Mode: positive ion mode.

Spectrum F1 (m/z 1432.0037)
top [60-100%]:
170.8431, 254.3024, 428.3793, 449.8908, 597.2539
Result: Not annotated. tR 860 s. CE 30.

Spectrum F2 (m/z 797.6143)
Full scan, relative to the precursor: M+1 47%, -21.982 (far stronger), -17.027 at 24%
top [60-100%]:
614.5474 [C38H73NNaO3+ loss of C5H14NO4P], 738.5391 [C40H78NNaO7P+ loss of C3H9N]
mid [5-25%]:
86.0963 [C5H12N+], 132.1386 [C7H18NO+], 146.9820 [C2H5NaO4P+], 184.0741, 615.5494, 739.5449, 797.6135 [precursor]
low [0-5%]:
275.8161, 310.1778, 439.4638, 592.5487, 738.7089
Result: C43H87N2NaO7P+; most likely C43H87N2O7P as [M+Na]+. No structure assigned. tR 858 s. CE 30.

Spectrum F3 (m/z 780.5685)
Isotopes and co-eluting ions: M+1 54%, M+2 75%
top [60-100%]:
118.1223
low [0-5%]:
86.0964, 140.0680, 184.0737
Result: Unassigned. tR 861 s. CE 30.

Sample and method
Organism: Caenorhabditis elegans
Acquired on: Thermo Orbitrap ID-X Tribrid
Study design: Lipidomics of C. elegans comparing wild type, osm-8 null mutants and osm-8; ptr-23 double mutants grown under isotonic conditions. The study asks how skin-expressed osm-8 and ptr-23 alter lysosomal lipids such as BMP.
This injection: time: day 1 adult; medium: NGM plates with OP50, 51 mM NaCl; material: whole worms (day 1 adults); method: positive mode lipidomics, C18; genotype: osm-8(dr170) ptr-23(dr180) double mutant
Title: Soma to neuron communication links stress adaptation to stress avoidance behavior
